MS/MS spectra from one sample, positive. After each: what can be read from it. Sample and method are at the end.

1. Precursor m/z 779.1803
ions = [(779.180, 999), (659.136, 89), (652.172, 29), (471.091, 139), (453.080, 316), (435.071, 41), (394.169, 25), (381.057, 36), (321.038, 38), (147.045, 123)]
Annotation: [M+Na]+ of C36H36O18: Isoorientin 2''-[p-coumaroyl-(->6)-glucoside], O=C(C=Cc1ccc(O)cc1)OCC1OC(OC2C(c3c(O)cc4oc(-c5ccc(O)c(O)c5)cc(=O)c4c3O)OC(CO)C(O)C2O)C(O)C(O)C1O, or an isomer much like it. Likely class: Flavonoids. It comes off at 2.4 min.
Ranked candidates for C36H36O18 [M+Na]+: Isoorientin 2''-[p-coumaroyl-(->6)-glucoside], O=C(C=Cc1ccc(O)cc1)OCC1OC(OC2C(c3c(O)cc4oc(-c5ccc(O)c(O)c5)cc(=O)c4c3O)OC(CO)C(O)C2O)C(O)C(O)C1O 25% | not listed 75%
Fragment ions: 779.180 C36H36NaO18+ precursor | 659.136 C32H28NaO14+ | 471.091 C21H20NaO11+ | 453.080 C21H18NaO10+ | 321.038 C16H10NaO6+ | 147.045 C9H7O2+

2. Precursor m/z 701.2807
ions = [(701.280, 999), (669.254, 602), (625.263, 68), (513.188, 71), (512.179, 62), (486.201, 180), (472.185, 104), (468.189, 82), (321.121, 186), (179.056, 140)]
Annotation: Likely formula C35H42N4O10 ([M+Na]+, ion C35H42N4NaO10+). Likely class: Tetrapyrroles and derivatives. It comes off at 2.8 min.
Ranked candidates for C35H42N4O10 [M+Na]+: Hv-NCC-1, COC(=O)C1C(=O)c2c([nH]c(Cc3[nH]c(C=O)c(C)c3CCO)c2C)C1c1[nH]c(CC2NC(=O)C(C(O)CO)=C2C)c(C)c1CCC(=O)O 40% | not listed 60%
Fragment ions: 701.280 C35H42N4NaO10+ precursor | 669.254 C34H38N4NaO9+ (CH4O lost) | 625.263 C33H38N4NaO7+ (C2H4O3 lost) | 512.179 C27H27N3NaO6+ | 486.201 C26H29N3NaO5+ | 472.185 C25H27N3NaO5+ | 468.189 C26H27N3NaO4+ | 321.121 C17H18N2NaO3+ | 179.056 C6H11O6+

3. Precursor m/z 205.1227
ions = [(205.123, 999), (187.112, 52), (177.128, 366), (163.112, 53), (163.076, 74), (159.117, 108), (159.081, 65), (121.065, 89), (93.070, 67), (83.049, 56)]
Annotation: Composition C13H17O2+; not identified further. It comes off at 2.8 min.
Fragment ions: 205.123 C13H17O2+ precursor | 187.112 C13H15O+ (H2O lost) | 177.128 C12H17O+ (CO lost) | 163.112 C11H15O+ (C2H2O lost) | 163.076 C10H11O2+ (C3H6 lost) | 159.117 C12H15+ (CH2O2 lost) | 159.081 C11H11O+ (C2H6O lost) | 121.065 C8H9O+ (C5H8O lost) | 93.070 C7H9+ | 83.049 C5H7O+

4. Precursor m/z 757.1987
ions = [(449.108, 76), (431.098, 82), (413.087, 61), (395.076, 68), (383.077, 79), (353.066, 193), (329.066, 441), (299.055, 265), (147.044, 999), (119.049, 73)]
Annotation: [M+H]+ of C36H36O18: Isoorientin 2''-[p-coumaroyl-(->6)-glucoside], O=C(C=Cc1ccc(O)cc1)OCC1OC(OC2C(c3c(O)cc4oc(-c5ccc(O)c(O)c5)cc(=O)c4c3O)OC(CO)C(O)C2O)C(O)C(O)C1O, or an isomer much like it. Likely class: Flavonoids. It comes off at 2.4 min.
Ranked candidates for C36H36O18 [M+H]+: Isoorientin 2''-[p-coumaroyl-(->6)-glucoside], O=C(C=Cc1ccc(O)cc1)OCC1OC(OC2C(c3c(O)cc4oc(-c5ccc(O)c(O)c5)cc(=O)c4c3O)OC(CO)C(O)C2O)C(O)C(O)C1O 10% | O=C(C=Cc1ccc(O)cc1)OCC1OC(Oc2cc3oc(-c4ccc(O)c(O)c4)cc(=O)c3c(O)c2C2OC(CO)C(O)C(O)C2O)C(O)C(O)C1O (in silico) 7% | not listed 83%
Fragment ions: 449.108 C21H21O11+ | 431.098 C21H19O10+ | 413.087 C21H17O9+ | 395.076 C21H15O8+ | 383.077 C20H15O8+ | 353.066 C19H13O7+ | 329.066 C17H13O7+ | 299.055 C16H11O6+ | 147.044 C9H7O2+ | 119.049 C8H7O+

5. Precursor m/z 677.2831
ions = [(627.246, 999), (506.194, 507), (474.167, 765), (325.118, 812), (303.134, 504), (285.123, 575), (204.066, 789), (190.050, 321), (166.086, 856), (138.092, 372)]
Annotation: Likely formula C35H40N4O10 ([M+H]+, ion C35H41N4O10+). Likely class: Tetrapyrroles and derivatives. It comes off at 2.8 min.
Fragment ions: 627.246 C34H35N4O8+ (CH6O2 lost) | 474.167 C26H24N3O6+ | 325.118 C18H17N2O4+ | 303.134 C16H19N2O4+ | 285.123 C16H17N2O3+ | 204.066 C11H10NO3+ | 190.050 C10H8NO3+ | 166.086 C9H12NO2+ | 138.092 C8H12NO+

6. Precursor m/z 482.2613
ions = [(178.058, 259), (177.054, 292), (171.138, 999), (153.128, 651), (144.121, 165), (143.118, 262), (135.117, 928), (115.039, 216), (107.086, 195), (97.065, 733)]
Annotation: Likely formula C21H36O11 ([M+NH4]+, ion C21H40NO11+). It comes off at 2.4 min.
Fragment ions: 177.054 C10H9O3+ | 171.138 C10H19O2+ | 153.128 C10H17O+ | 135.117 C10H15+ | 115.039 C5H7O3+ | 107.086 C8H11+ | 97.065 C6H9O+

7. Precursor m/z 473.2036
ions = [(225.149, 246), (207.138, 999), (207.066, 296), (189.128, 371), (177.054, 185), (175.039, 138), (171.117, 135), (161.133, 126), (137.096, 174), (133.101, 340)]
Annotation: Likely formula C22H32O11 ([M+H]+, ion C22H33O11+). It comes off at 2.5 min.
Fragment ions: 225.149 C13H21O3+ | 207.138 C13H19O2+ | 207.066 C11H11O4+ | 189.128 C13H17O+ | 177.054 C10H9O3+ | 175.039 C10H7O3+ | 171.117 C13H15+ | 161.133 C12H17+ | 137.096 C9H13O+ | 133.101 C10H13+

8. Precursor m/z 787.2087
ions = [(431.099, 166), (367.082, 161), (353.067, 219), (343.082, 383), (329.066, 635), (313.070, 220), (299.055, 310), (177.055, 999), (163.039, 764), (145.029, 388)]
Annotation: Likely formula C37H38O19 ([M+H]+, ion C37H39O19+). Likely class: Flavonoids. It comes off at 2.5 min.
Ranked candidates for C37H38O19 [M+H]+: COc1cc(C=CC(=O)OCC2OC(OC3C(c4c(O)cc5oc(-c6ccc(O)c(O)c6)cc(=O)c5c4O)OC(CO)C(O)C3O)C(O)C(O)C2O)ccc1O 16% | 7-O-(6-feruoylglucosyl)isoorientin, COc1cc(C=CC(=O)OCC2OC(Oc3cc4oc(-c5ccc(O)c(O)c5)cc(=O)c4c(O)c3C3OC(CO)C(O)C(O)C3O)C(O)C(O)C2O)ccc1O 8% | not listed 76%
Fragment ions: 431.099 C21H19O10+ | 367.082 C20H15O7+ | 353.067 C19H13O7+ | 343.082 C18H15O7+ | 329.066 C17H13O7+ | 299.055 C16H11O6+ | 177.055 C10H9O3+ | 163.039 C9H7O3+ | 145.029 C9H5O2+

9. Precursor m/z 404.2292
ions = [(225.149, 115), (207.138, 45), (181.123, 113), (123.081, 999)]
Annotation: Likely formula C19H30O8 ([M+NH4]+, ion C19H34NO8+). It comes off at 2.5 min.
Ranked candidates for C19H30O8 [M+NH4]+: CC1=CC(=O)CC(C)(C)C1C1OC1C(C)OC1OC(CO)C(O)C(O)C1O (in silico) 7% | CC(=O)CCC1=C(C)C(=O)C(OC2OC(CO)C(O)C(O)C2O)CC1(C)C 6% | not listed 87%
Fragment ions: 225.149 C13H21O3+ | 207.138 C13H19O2+ | 181.123 C11H17O2+ | 123.081 C8H11O+

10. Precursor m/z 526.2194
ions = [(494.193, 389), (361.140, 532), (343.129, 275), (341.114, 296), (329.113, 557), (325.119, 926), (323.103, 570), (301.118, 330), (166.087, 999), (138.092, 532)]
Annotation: Likely formula C27H31N3O8 ([M+H]+, ion C27H32N3O8+). Likely class: Tetrapyrroles and derivatives. It comes off at 2.8 min.
Fragment ions: 494.193 C26H28N3O7+ (CH4O lost) | 361.140 C18H21N2O6+ | 343.129 C18H19N2O5+ | 341.114 C18H17N2O5+ | 329.113 C17H17N2O5+ | 325.119 C18H17N2O4+ | 323.103 C18H15N2O4+ | 301.118 C16H17N2O4+ | 166.087 C9H12NO2+ | 138.092 C8H12NO+

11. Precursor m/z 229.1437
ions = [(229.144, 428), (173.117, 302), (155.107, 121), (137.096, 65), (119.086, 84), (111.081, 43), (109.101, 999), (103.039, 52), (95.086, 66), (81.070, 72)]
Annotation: Composition C12H21O4+; not identified further. It comes off at 2.8 min.
Fragment ions: 229.144 C12H21O4+ precursor | 173.117 C9H17O3+ (C3H4O lost) | 155.107 C9H15O2+ (C3H6O2 lost) | 137.096 C9H13O+ (C3H8O3 lost) | 119.086 C9H11+ | 111.081 C7H11O+ | 109.101 C8H13+ | 103.039 C4H7O3+ | 95.086 C7H11+ | 81.070 C6H9+

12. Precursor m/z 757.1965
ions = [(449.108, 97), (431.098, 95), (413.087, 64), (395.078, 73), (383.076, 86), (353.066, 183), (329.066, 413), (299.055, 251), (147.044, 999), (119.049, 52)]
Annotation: [M+H]+ of C36H36O18: Isoorientin 2''-[p-coumaroyl-(->6)-glucoside], O=C(C=Cc1ccc(O)cc1)OCC1OC(OC2C(c3c(O)cc4oc(-c5ccc(O)c(O)c5)cc(=O)c4c3O)OC(CO)C(O)C2O)C(O)C(O)C1O, or an isomer much like it. Likely class: Flavonoids. It comes off at 2.5 min.
Ranked candidates for C36H36O18 [M+H]+: Isoorientin 2''-[p-coumaroyl-(->6)-glucoside], O=C(C=Cc1ccc(O)cc1)OCC1OC(OC2C(c3c(O)cc4oc(-c5ccc(O)c(O)c5)cc(=O)c4c3O)OC(CO)C(O)C2O)C(O)C(O)C1O 10% | O=C(C=Cc1ccc(O)cc1)OCC1OC(Oc2cc3oc(-c4ccc(O)c(O)c4)cc(=O)c3c(O)c2C2OC(CO)C(O)C(O)C2O)C(O)C(O)C1O (in silico) 7% | not listed 83%
Fragment ions: 449.108 C21H21O11+ | 431.098 C21H19O10+ | 413.087 C21H17O9+ | 395.078 C21H15O8+ | 383.076 C20H15O8+ | 353.066 C19H13O7+ | 329.066 C17H13O7+ | 299.055 C16H11O6+ | 147.044 C9H7O2+ | 119.049 C8H7O+

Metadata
Species: Cucumis melo
Acquired on: Q Exactive
Study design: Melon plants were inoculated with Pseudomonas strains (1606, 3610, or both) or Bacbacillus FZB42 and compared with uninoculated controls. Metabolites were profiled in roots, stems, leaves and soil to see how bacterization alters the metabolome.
Run details: material: leaf 5; treatment: Pseudomonas 1606 and 3610 together
Title: bacterized plants
